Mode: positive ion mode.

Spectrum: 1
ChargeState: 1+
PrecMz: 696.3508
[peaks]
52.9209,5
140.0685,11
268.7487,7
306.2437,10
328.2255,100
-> Unassigned. Retention time: 332 s.

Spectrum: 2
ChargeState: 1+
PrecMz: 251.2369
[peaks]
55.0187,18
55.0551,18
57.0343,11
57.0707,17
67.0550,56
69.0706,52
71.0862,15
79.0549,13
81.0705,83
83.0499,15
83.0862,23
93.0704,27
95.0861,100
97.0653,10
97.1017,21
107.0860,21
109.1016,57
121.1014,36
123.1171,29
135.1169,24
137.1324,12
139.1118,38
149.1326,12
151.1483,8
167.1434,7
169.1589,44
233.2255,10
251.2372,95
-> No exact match. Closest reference: FA 18:1 ([M+H-H2O]+ 265.2526), shifted by -14.0157 (-CH2). That gives C17H31O+. The formula is firmer than the structure. Retention time: 341 s.
Fragment ions: m/z 251.2372 C17H31O+ (precursor); m/z 151.1483 C11H19+; m/z 149.1326 C11H17+; m/z 139.1118 C9H15O+; m/z 137.1324 C10H17+; m/z 135.1169 C10H15+; m/z 123.1171 C9H15+; m/z 121.1014 C9H13+; m/z 109.1016 C8H13+; m/z 107.0860 C8H11+; m/z 97.1017 C7H13+; m/z 97.0653 C6H9O+; m/z 95.0861 C7H11+; m/z 93.0704 C7H9+; m/z 83.0862 C6H11+; m/z 83.0499 C5H7O+; m/z 81.0705 C6H9+; m/z 79.0549 C6H7+; m/z 71.0862 C5H11+; m/z 69.0706 C5H9+; m/z 67.0550 C5H7+; m/z 57.0707 C4H9+; m/z 57.0343 C3H5O+; m/z 55.0551 C4H7+

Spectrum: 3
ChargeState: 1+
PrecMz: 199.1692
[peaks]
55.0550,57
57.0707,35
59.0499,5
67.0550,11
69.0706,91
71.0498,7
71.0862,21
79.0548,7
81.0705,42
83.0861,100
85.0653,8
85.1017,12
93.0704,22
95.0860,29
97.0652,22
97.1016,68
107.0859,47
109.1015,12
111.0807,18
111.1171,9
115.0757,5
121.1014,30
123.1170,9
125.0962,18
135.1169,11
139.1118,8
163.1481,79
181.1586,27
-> Ion formula C12H23O2+; adduct and structure open. Confidence 1.00. Retention time: 347 s.
Possible structures (probability): 5-Dodecanolide, CCCCCCCC1CCCC(=O)O1 as [M+H]+ 0.30; 3-hydroxylauric acid, CCCCCCCCCC(O)CC(=O)O as [M+H-H2O]+ 0.03; other 0.67
Fragment ions: m/z 181.1586 C12H21O+; m/z 163.1481 C12H19+; m/z 139.1118 C9H15O+; m/z 135.1169 C10H15+; m/z 125.0962 C8H13O+; m/z 123.1170 C9H15+; m/z 121.1014 C9H13+; m/z 115.0757 C6H11O2+; m/z 111.1171 C8H15+; m/z 111.0807 C7H11O+; m/z 109.1015 C8H13+; m/z 107.0859 C8H11+; m/z 97.1016 C7H13+; m/z 97.0652 C6H9O+; m/z 95.0860 C7H11+; m/z 93.0704 C7H9+; m/z 85.1017 C6H13+; m/z 85.0653 C5H9O+; m/z 83.0861 C6H11+; m/z 81.0705 C6H9+; m/z 79.0548 C6H7+; m/z 71.0862 C5H11+; m/z 71.0498 C4H7O+; m/z 69.0706 C5H9+; m/z 67.0550 C5H7+; m/z 59.0499 C3H7O+; m/z 57.0707 C4H9+; m/z 55.0550 C4H7+

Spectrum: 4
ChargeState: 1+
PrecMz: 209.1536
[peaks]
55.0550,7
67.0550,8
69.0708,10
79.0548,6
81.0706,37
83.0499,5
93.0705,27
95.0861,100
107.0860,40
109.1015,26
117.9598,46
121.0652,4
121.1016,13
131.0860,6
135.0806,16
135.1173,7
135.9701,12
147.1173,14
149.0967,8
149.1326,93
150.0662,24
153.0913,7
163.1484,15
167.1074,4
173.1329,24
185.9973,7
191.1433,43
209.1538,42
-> Ion formula C13H21O2+; adduct and structure open. Confidence 1.00. Retention time: 338 s.
Fragment ions: m/z 209.1538 C13H21O2+ (precursor); m/z 191.1433 C13H19O+; m/z 173.1329 C13H17+; m/z 167.1074 C10H15O2+; m/z 163.1484 C12H19+; m/z 153.0913 C9H13O2+; m/z 149.1326 C11H17+; m/z 149.0967 C10H13O+; m/z 147.1173 C11H15+; m/z 135.1173 C10H15+; m/z 135.0806 C9H11O+; m/z 131.0860 C10H11+; m/z 121.1016 C9H13+; m/z 121.0652 C8H9O+; m/z 109.1015 C8H13+; m/z 107.0860 C8H11+; m/z 95.0861 C7H11+; m/z 93.0705 C7H9+; m/z 83.0499 C5H7O+; m/z 81.0706 C6H9+; m/z 79.0548 C6H7+; m/z 69.0708 C5H9+; m/z 67.0550 C5H7+; m/z 55.0550 C4H7+

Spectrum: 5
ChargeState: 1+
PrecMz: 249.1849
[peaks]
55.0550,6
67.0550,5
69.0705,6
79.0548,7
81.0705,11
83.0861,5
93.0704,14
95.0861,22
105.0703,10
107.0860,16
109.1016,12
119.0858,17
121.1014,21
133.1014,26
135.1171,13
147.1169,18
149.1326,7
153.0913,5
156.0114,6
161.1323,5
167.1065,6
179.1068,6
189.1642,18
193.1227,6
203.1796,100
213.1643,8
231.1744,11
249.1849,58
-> Ion formula C16H25O2+; adduct and structure open. Confidence 1.00. Retention time: 328 s.
Fragment ions: m/z 249.1849 C16H25O2+ (precursor); m/z 231.1744 C16H23O+; m/z 213.1643 C16H21+; m/z 203.1796 C15H23+; m/z 193.1227 C12H17O2+; m/z 189.1642 C14H21+; m/z 179.1068 C11H15O2+; m/z 167.1065 C10H15O2+; m/z 161.1323 C12H17+; m/z 153.0913 C9H13O2+; m/z 149.1326 C11H17+; m/z 147.1169 C11H15+; m/z 135.1171 C10H15+; m/z 133.1014 C10H13+; m/z 121.1014 C9H13+; m/z 119.0858 C9H11+; m/z 109.1016 C8H13+; m/z 107.0860 C8H11+; m/z 105.0703 C8H9+; m/z 95.0861 C7H11+; m/z 93.0704 C7H9+; m/z 83.0861 C6H11+; m/z 81.0705 C6H9+; m/z 79.0548 C6H7+; m/z 69.0705 C5H9+; m/z 67.0550 C5H7+; m/z 55.0550 C4H7+

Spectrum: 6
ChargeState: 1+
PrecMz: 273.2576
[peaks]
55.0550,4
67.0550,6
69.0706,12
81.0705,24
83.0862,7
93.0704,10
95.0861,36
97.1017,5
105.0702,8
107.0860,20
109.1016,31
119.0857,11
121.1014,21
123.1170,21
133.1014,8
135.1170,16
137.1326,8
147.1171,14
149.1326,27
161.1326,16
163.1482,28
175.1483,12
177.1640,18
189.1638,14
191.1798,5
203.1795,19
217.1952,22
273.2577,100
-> Ion formula C20H33+; adduct and structure open. Confidence 1.00. Retention time: 333 s.
Fragment ions: m/z 273.2577 C20H33+ (precursor); m/z 217.1952 C16H25+; m/z 203.1795 C15H23+; m/z 191.1798 C14H23+; m/z 189.1638 C14H21+; m/z 177.1640 C13H21+; m/z 175.1483 C13H19+; m/z 163.1482 C12H19+; m/z 161.1326 C12H17+; m/z 149.1326 C11H17+; m/z 147.1171 C11H15+; m/z 137.1326 C10H17+; m/z 135.1170 C10H15+; m/z 133.1014 C10H13+; m/z 123.1170 C9H15+; m/z 121.1014 C9H13+; m/z 119.0857 C9H11+; m/z 109.1016 C8H13+; m/z 107.0860 C8H11+; m/z 105.0702 C8H9+; m/z 97.1017 C7H13+; m/z 95.0861 C7H11+; m/z 93.0704 C7H9+; m/z 83.0862 C6H11+; m/z 81.0705 C6H9+; m/z 69.0706 C5H9+; m/z 67.0550 C5H7+; m/z 55.0550 C4H7+

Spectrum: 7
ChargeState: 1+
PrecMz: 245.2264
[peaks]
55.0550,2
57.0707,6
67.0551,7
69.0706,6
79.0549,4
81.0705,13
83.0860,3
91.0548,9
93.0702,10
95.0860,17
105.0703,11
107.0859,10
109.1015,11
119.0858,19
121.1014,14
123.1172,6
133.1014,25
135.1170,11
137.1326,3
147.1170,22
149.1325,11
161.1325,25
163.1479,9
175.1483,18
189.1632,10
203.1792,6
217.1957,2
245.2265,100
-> Ion formula C18H29+; adduct and structure open. Confidence 1.00. Retention time: 329 s.
Fragment ions: m/z 245.2265 C18H29+ (precursor); m/z 217.1957 C16H25+; m/z 203.1792 C15H23+; m/z 175.1483 C13H19+; m/z 163.1479 C12H19+; m/z 161.1325 C12H17+; m/z 149.1325 C11H17+; m/z 147.1170 C11H15+; m/z 137.1326 C10H17+; m/z 135.1170 C10H15+; m/z 133.1014 C10H13+; m/z 123.1172 C9H15+; m/z 121.1014 C9H13+; m/z 119.0858 C9H11+; m/z 109.1015 C8H13+; m/z 107.0859 C8H11+; m/z 105.0703 C8H9+; m/z 95.0860 C7H11+; m/z 93.0702 C7H9+; m/z 91.0548 C7H7+; m/z 83.0860 C6H11+; m/z 81.0705 C6H9+; m/z 79.0549 C6H7+; m/z 69.0706 C5H9+; m/z 67.0551 C5H7+; m/z 57.0707 C4H9+; m/z 55.0550 C4H7+

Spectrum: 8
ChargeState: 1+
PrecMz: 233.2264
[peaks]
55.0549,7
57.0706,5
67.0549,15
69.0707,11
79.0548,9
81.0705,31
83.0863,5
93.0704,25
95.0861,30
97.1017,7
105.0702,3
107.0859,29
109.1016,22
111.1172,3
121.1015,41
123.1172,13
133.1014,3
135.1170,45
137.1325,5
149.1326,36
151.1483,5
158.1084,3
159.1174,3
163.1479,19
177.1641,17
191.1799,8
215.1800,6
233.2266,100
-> Ion formula C17H29+; adduct and structure open. Confidence 1.00. Retention time: 331 s.
Fragment ions: m/z 233.2266 C17H29+ (precursor); m/z 191.1799 C14H23+; m/z 177.1641 C13H21+; m/z 163.1479 C12H19+; m/z 151.1483 C11H19+; m/z 149.1326 C11H17+; m/z 137.1325 C10H17+; m/z 135.1170 C10H15+; m/z 133.1014 C10H13+; m/z 123.1172 C9H15+; m/z 121.1015 C9H13+; m/z 111.1172 C8H15+; m/z 109.1016 C8H13+; m/z 107.0859 C8H11+; m/z 105.0702 C8H9+; m/z 97.1017 C7H13+; m/z 95.0861 C7H11+; m/z 93.0704 C7H9+; m/z 83.0863 C6H11+; m/z 81.0705 C6H9+; m/z 79.0548 C6H7+; m/z 69.0707 C5H9+; m/z 67.0549 C5H7+; m/z 57.0706 C4H9+; m/z 55.0549 C4H7+

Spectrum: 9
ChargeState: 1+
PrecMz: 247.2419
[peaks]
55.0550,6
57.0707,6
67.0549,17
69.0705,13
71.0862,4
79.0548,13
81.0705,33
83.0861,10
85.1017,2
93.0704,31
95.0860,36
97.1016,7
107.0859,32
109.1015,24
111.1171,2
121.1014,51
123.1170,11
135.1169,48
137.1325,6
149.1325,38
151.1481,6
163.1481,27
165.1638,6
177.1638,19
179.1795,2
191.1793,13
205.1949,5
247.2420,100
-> Ion formula C18H31+; adduct and structure open. Confidence 1.00. Retention time: 346 s.
Fragment ions: m/z 247.2420 C18H31+ (precursor); m/z 205.1949 C15H25+; m/z 191.1793 C14H23+; m/z 177.1638 C13H21+; m/z 165.1638 C12H21+; m/z 163.1481 C12H19+; m/z 151.1481 C11H19+; m/z 149.1325 C11H17+; m/z 137.1325 C10H17+; m/z 135.1169 C10H15+; m/z 123.1170 C9H15+; m/z 121.1014 C9H13+; m/z 111.1171 C8H15+; m/z 109.1015 C8H13+; m/z 107.0859 C8H11+; m/z 97.1016 C7H13+; m/z 95.0860 C7H11+; m/z 93.0704 C7H9+; m/z 85.1017 C6H13+; m/z 83.0861 C6H11+; m/z 81.0705 C6H9+; m/z 79.0548 C6H7+; m/z 71.0862 C5H11+; m/z 69.0705 C5H9+; m/z 67.0549 C5H7+; m/z 57.0707 C4H9+; m/z 55.0550 C4H7+

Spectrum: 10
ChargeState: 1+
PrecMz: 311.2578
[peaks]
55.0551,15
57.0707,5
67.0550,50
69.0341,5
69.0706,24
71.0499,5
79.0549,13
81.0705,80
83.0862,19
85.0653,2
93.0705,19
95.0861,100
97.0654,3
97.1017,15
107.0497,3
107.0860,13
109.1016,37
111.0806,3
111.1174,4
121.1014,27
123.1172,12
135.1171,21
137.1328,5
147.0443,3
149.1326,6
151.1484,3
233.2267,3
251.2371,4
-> Ion formula C19H35O3+; adduct and structure open. Likely class: Fatty Acyls. May be an in-source fragment. Confidence 1.00. Retention time: 337 s.
Fragment ions: m/z 149.1326 C11H17+; m/z 137.1328 C10H17+; m/z 135.1171 C10H15+; m/z 123.1172 C9H15+; m/z 121.1014 C9H13+; m/z 109.1016 C8H13+; m/z 107.0860 C8H11+; m/z 97.1017 C7H13+; m/z 95.0861 C7H11+; m/z 93.0705 C7H9+; m/z 83.0862 C6H11+; m/z 81.0705 C6H9+; m/z 79.0549 C6H7+; m/z 71.0499 C4H7O+; m/z 69.0706 C5H9+; m/z 69.0341 C4H5O+; m/z 67.0550 C5H7+; m/z 57.0707 C4H9+; m/z 55.0551 C4H7+

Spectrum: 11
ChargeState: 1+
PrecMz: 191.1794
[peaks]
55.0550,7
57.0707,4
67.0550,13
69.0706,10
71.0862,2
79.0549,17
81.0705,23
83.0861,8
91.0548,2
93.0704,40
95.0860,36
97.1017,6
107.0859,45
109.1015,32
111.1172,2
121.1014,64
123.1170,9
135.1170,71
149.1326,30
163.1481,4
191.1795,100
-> Ion formula C14H23+; adduct and structure open. Confidence 1.00. Retention time: 346 s.
Fragment ions: m/z 191.1795 C14H23+ (precursor); m/z 163.1481 C12H19+; m/z 149.1326 C11H17+; m/z 135.1170 C10H15+; m/z 123.1170 C9H15+; m/z 121.1014 C9H13+; m/z 109.1015 C8H13+; m/z 107.0859 C8H11+; m/z 97.1017 C7H13+; m/z 95.0860 C7H11+; m/z 93.0704 C7H9+; m/z 83.0861 C6H11+; m/z 81.0705 C6H9+; m/z 79.0549 C6H7+; m/z 69.0706 C5H9+; m/z 67.0550 C5H7+; m/z 57.0707 C4H9+; m/z 55.0550 C4H7+

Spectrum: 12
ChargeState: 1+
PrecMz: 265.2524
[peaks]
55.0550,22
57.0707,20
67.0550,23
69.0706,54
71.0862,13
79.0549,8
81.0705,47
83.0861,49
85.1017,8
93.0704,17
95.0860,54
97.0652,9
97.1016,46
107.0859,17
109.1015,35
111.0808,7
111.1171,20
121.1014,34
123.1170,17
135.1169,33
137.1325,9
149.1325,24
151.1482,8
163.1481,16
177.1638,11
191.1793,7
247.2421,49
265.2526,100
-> Ion formula C18H33O+; adduct and structure open. Likely class: Fatty Acyls. Confidence 1.00. Retention time: 346 s.
Fragment ions: m/z 265.2526 C18H33O+ (precursor); m/z 247.2421 C18H31+; m/z 191.1793 C14H23+; m/z 177.1638 C13H21+; m/z 163.1481 C12H19+; m/z 151.1482 C11H19+; m/z 149.1325 C11H17+; m/z 137.1325 C10H17+; m/z 135.1169 C10H15+; m/z 123.1170 C9H15+; m/z 121.1014 C9H13+; m/z 111.1171 C8H15+; m/z 111.0808 C7H11O+; m/z 109.1015 C8H13+; m/z 107.0859 C8H11+; m/z 97.1016 C7H13+; m/z 97.0652 C6H9O+; m/z 95.0860 C7H11+; m/z 93.0704 C7H9+; m/z 85.1017 C6H13+; m/z 83.0861 C6H11+; m/z 81.0705 C6H9+; m/z 79.0549 C6H7+; m/z 71.0862 C5H11+; m/z 69.0706 C5H9+; m/z 67.0550 C5H7+; m/z 57.0707 C4H9+; m/z 55.0550 C4H7+

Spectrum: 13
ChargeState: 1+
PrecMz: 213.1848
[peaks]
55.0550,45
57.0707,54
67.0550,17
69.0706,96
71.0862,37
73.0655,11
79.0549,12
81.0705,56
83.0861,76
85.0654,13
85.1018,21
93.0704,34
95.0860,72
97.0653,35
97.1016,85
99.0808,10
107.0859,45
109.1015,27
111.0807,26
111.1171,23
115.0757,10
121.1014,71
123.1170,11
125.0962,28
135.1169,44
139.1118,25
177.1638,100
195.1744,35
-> Ion formula C13H25O2+; adduct and structure open. Confidence 1.00. Retention time: 346 s.
Possible structures (probability): 13-Hydroxytridecanoic acid, O=C(O)CCCCCCCCCCCCO as [M+H-H2O]+ 0.04; delta-Tridecalactone, CCCCCCCCC1CCCC(=O)O1 as [M+H]+ 0.04; 8-hydroxytridecanoic acid, CCCCCC(O)CCCCCCC(=O)O as [M+H-H2O]+ 0.03; other 0.89
Fragment ions: m/z 195.1744 C13H23O+; m/z 177.1638 C13H21+; m/z 139.1118 C9H15O+; m/z 135.1169 C10H15+; m/z 125.0962 C8H13O+; m/z 123.1170 C9H15+; m/z 115.0757 C6H11O2+; m/z 111.1171 C8H15+; m/z 111.0807 C7H11O+; m/z 109.1015 C8H13+; m/z 107.0859 C8H11+; m/z 99.0808 C6H11O+; m/z 97.1016 C7H13+; m/z 97.0653 C6H9O+; m/z 95.0860 C7H11+; m/z 93.0704 C7H9+; m/z 85.1018 C6H13+; m/z 85.0654 C5H9O+; m/z 83.0861 C6H11+; m/z 81.0705 C6H9+; m/z 79.0549 C6H7+; m/z 73.0655 C4H9O+; m/z 71.0862 C5H11+; m/z 69.0706 C5H9+; m/z 67.0550 C5H7+; m/z 57.0707 C4H9+; m/z 55.0550 C4H7+

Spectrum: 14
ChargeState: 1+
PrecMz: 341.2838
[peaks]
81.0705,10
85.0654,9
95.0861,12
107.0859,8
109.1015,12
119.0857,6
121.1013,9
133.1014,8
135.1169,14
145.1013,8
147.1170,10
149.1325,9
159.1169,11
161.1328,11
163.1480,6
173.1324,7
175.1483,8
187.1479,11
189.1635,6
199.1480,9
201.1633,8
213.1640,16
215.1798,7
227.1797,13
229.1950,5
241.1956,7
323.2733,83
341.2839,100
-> Ion formula C24H37O+; adduct and structure open. Likely class: Steroids and steroid derivatives. Confidence 1.00. Retention time: 333 s.
Fragment ions: m/z 341.2839 C24H37O+ (precursor); m/z 323.2733 C24H35+; m/z 241.1956 C18H25+; m/z 229.1950 C17H25+; m/z 227.1797 C17H23+; m/z 215.1798 C16H23+; m/z 213.1640 C16H21+; m/z 201.1633 C15H21+; m/z 199.1480 C15H19+; m/z 189.1635 C14H21+; m/z 187.1479 C14H19+; m/z 175.1483 C13H19+; m/z 173.1324 C13H17+; m/z 163.1480 C12H19+; m/z 161.1328 C12H17+; m/z 159.1169 C12H15+; m/z 149.1325 C11H17+; m/z 147.1170 C11H15+; m/z 145.1013 C11H13+; m/z 135.1169 C10H15+; m/z 133.1014 C10H13+; m/z 121.1013 C9H13+; m/z 119.0857 C9H11+; m/z 109.1015 C8H13+; m/z 107.0859 C8H11+; m/z 95.0861 C7H11+; m/z 85.0654 C5H9O+; m/z 81.0705 C6H9+

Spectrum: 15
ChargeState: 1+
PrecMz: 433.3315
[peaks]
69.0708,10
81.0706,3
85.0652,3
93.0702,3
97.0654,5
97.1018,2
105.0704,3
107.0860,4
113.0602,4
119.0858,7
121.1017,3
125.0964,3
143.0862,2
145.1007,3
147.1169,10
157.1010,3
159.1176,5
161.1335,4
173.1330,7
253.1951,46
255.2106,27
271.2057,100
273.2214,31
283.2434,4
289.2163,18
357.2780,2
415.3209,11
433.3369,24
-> Ion formula C27H45O4+; adduct and structure open. Confidence 1.00. Retention time: 329 s.
Fragment ions: m/z 433.3369 C27H45O4+ (precursor); m/z 415.3209 C27H43O3+; m/z 289.2163 C19H29O2+; m/z 283.2434 C21H31+; m/z 273.2214 C19H29O+; m/z 271.2057 C19H27O+; m/z 255.2106 C19H27+; m/z 173.1330 C13H17+; m/z 159.1176 C12H15+; m/z 147.1169 C11H15+; m/z 119.0858 C9H11+; m/z 97.0654 C6H9O+; m/z 69.0708 C5H9+

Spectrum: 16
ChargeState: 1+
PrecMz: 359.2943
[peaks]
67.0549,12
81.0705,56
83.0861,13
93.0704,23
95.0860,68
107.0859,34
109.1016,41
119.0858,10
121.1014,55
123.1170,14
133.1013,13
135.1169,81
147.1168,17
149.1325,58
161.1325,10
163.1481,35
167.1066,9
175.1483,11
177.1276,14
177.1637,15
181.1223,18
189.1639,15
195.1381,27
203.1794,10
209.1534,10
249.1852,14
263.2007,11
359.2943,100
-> [M+H-H2O]+, C24H40O3, CC(CCC(=O)O)C1CCC2C3CCC4CC(O)CCC4(C)C3CCC12C, Lithocholic acid [level 2]. Class: Lipids and lipid-like molecules / Steroids and steroid derivatives. Retention time: 332 s.
Fragment ions: m/z 359.2943 C24H39O2+ (precursor); m/z 263.2007 C17H27O2+; m/z 249.1852 C16H25O2+; m/z 209.1534 C13H21O2+; m/z 203.1794 C15H23+; m/z 195.1381 C12H19O2+; m/z 189.1639 C14H21+; m/z 181.1223 C11H17O2+; m/z 177.1637 C13H21+; m/z 177.1276 C12H17O+; m/z 175.1483 C13H19+; m/z 167.1066 C10H15O2+; m/z 163.1481 C12H19+; m/z 161.1325 C12H17+; m/z 149.1325 C11H17+; m/z 147.1168 C11H15+; m/z 135.1169 C10H15+; m/z 133.1013 C10H13+; m/z 123.1170 C9H15+; m/z 121.1014 C9H13+; m/z 119.0858 C9H11+; m/z 109.1016 C8H13+; m/z 107.0859 C8H11+; m/z 95.0860 C7H11+; m/z 93.0704 C7H9+; m/z 83.0861 C6H11+; m/z 81.0705 C6H9+; m/z 67.0549 C5H7+

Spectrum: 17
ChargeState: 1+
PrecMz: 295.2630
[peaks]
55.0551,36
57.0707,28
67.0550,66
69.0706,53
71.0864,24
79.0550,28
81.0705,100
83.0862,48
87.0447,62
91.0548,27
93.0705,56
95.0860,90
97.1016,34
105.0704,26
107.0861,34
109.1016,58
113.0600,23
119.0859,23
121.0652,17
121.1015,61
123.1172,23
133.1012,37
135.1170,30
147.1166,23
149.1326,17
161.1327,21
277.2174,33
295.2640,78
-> Ion formula C19H35O2+; adduct and structure open. Confidence 0.99. Retention time: 331 s.
Fragment ions: m/z 295.2640 C19H35O2+ (precursor); m/z 161.1327 C12H17+; m/z 149.1326 C11H17+; m/z 147.1166 C11H15+; m/z 135.1170 C10H15+; m/z 133.1012 C10H13+; m/z 123.1172 C9H15+; m/z 121.1015 C9H13+; m/z 121.0652 C8H9O+; m/z 119.0859 C9H11+; m/z 113.0600 C6H9O2+; m/z 109.1016 C8H13+; m/z 107.0861 C8H11+; m/z 105.0704 C8H9+; m/z 97.1016 C7H13+; m/z 95.0860 C7H11+; m/z 93.0705 C7H9+; m/z 91.0548 C7H7+; m/z 87.0447 C4H7O2+; m/z 83.0862 C6H11+; m/z 81.0705 C6H9+; m/z 79.0550 C6H7+; m/z 71.0864 C5H11+; m/z 69.0706 C5H9+; m/z 67.0550 C5H7+; m/z 57.0707 C4H9+; m/z 55.0551 C4H7+

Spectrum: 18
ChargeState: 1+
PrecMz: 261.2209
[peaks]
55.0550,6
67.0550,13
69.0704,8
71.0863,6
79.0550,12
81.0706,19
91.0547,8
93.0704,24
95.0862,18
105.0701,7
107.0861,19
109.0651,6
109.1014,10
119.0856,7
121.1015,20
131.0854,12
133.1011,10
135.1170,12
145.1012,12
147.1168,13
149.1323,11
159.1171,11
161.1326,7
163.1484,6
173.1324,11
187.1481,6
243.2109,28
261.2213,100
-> Ion formula C18H29O+; adduct and structure open. Confidence 1.00. Retention time: 340 s.
Fragment ions: m/z 261.2213 C18H29O+ (precursor); m/z 243.2109 C18H27+; m/z 187.1481 C14H19+; m/z 173.1324 C13H17+; m/z 163.1484 C12H19+; m/z 161.1326 C12H17+; m/z 159.1171 C12H15+; m/z 149.1323 C11H17+; m/z 147.1168 C11H15+; m/z 145.1012 C11H13+; m/z 135.1170 C10H15+; m/z 133.1011 C10H13+; m/z 131.0854 C10H11+; m/z 121.1015 C9H13+; m/z 119.0856 C9H11+; m/z 109.1014 C8H13+; m/z 109.0651 C7H9O+; m/z 107.0861 C8H11+; m/z 105.0701 C8H9+; m/z 95.0862 C7H11+; m/z 93.0704 C7H9+; m/z 91.0547 C7H7+; m/z 81.0706 C6H9+; m/z 79.0550 C6H7+; m/z 71.0863 C5H11+; m/z 69.0704 C5H9+; m/z 67.0550 C5H7+; m/z 55.0550 C4H7+

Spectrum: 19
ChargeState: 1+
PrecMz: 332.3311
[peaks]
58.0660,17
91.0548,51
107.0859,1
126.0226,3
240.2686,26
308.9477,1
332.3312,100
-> [M]+ of C23H42N: Benzyl-dimethyl-tetradecylammonium, CCCCCCCCCCCCCC[N+](C)(C)Cc1ccccc1, or an isomer much like it. Likely class: Benzene and substituted derivatives. Confidence 0.96. Retention time: 343 s.
Possible structures for C23H42N [M]+ (probability): Benzyl-dimethyl-tetradecylammonium, CCCCCCCCCCCCCC[N+](C)(C)Cc1ccccc1 0.96; other 0.04
Fragment ions: m/z 332.3312 C23H42N+ (precursor); m/z 240.2686 C16H34N+; m/z 91.0548 C7H7+; m/z 58.0660 C3H8N+

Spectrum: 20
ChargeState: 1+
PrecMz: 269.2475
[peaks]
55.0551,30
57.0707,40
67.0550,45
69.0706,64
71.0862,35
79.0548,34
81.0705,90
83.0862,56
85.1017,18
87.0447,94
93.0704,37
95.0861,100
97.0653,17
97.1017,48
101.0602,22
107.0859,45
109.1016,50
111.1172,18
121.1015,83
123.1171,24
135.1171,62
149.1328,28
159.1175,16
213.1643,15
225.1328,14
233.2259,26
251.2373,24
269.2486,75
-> Ion formula C17H33O2+; adduct and structure open. Confidence 1.00. Retention time: 344 s.
Fragment ions: m/z 269.2486 C17H33O2+ (precursor); m/z 251.2373 C17H31O+; m/z 135.1171 C10H15+; m/z 123.1171 C9H15+; m/z 121.1015 C9H13+; m/z 111.1172 C8H15+; m/z 109.1016 C8H13+; m/z 107.0859 C8H11+; m/z 101.0602 C5H9O2+; m/z 97.1017 C7H13+; m/z 97.0653 C6H9O+; m/z 95.0861 C7H11+; m/z 93.0704 C7H9+; m/z 87.0447 C4H7O2+; m/z 85.1017 C6H13+; m/z 83.0862 C6H11+; m/z 81.0705 C6H9+; m/z 79.0548 C6H7+; m/z 71.0862 C5H11+; m/z 69.0706 C5H9+; m/z 67.0550 C5H7+; m/z 57.0707 C4H9+; m/z 55.0551 C4H7+

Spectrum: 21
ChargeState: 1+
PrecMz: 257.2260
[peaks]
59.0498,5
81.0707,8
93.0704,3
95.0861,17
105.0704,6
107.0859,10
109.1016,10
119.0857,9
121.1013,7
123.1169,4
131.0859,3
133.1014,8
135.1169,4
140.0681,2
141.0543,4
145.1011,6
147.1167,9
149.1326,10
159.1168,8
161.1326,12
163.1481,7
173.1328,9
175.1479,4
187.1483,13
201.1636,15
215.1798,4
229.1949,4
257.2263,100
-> Ion formula C19H29+; adduct and structure open. Confidence 1.00. Retention time: 337 s.
Fragment ions: m/z 257.2263 C19H29+ (precursor); m/z 229.1949 C17H25+; m/z 215.1798 C16H23+; m/z 201.1636 C15H21+; m/z 187.1483 C14H19+; m/z 175.1479 C13H19+; m/z 173.1328 C13H17+; m/z 163.1481 C12H19+; m/z 161.1326 C12H17+; m/z 159.1168 C12H15+; m/z 149.1326 C11H17+; m/z 147.1167 C11H15+; m/z 145.1011 C11H13+; m/z 135.1169 C10H15+; m/z 133.1014 C10H13+; m/z 131.0859 C10H11+; m/z 123.1169 C9H15+; m/z 121.1013 C9H13+; m/z 119.0857 C9H11+; m/z 109.1016 C8H13+; m/z 107.0859 C8H11+; m/z 105.0704 C8H9+; m/z 95.0861 C7H11+; m/z 93.0704 C7H9+; m/z 81.0707 C6H9+

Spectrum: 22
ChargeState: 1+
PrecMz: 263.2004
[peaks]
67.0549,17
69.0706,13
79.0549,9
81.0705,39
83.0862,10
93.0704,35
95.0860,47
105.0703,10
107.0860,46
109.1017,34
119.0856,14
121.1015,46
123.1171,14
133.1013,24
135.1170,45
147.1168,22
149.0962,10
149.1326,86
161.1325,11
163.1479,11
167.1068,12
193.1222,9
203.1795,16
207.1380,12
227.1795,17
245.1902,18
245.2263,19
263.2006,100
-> Ion formula C17H27O2+; adduct and structure open. Confidence 1.00. Retention time: 337 s.
Fragment ions: m/z 263.2006 C17H27O2+ (precursor); m/z 245.1902 C17H25O+; m/z 227.1795 C17H23+; m/z 207.1380 C13H19O2+; m/z 203.1795 C15H23+; m/z 193.1222 C12H17O2+; m/z 167.1068 C10H15O2+; m/z 163.1479 C12H19+; m/z 161.1325 C12H17+; m/z 149.1326 C11H17+; m/z 149.0962 C10H13O+; m/z 147.1168 C11H15+; m/z 135.1170 C10H15+; m/z 133.1013 C10H13+; m/z 123.1171 C9H15+; m/z 121.1015 C9H13+; m/z 119.0856 C9H11+; m/z 109.1017 C8H13+; m/z 107.0860 C8H11+; m/z 105.0703 C8H9+; m/z 95.0860 C7H11+; m/z 93.0704 C7H9+; m/z 83.0862 C6H11+; m/z 81.0705 C6H9+; m/z 79.0549 C6H7+; m/z 69.0706 C5H9+; m/z 67.0549 C5H7+

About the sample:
Species: Homo sapiens
Acquired on: Q Exactive
Material: feces
Method: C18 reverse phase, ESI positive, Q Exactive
Time: visit T2
Clinical group: rheumatoid arthritis
Extract: methanol-water (1:1)
Treatment: anti-inflammatory diet
Study: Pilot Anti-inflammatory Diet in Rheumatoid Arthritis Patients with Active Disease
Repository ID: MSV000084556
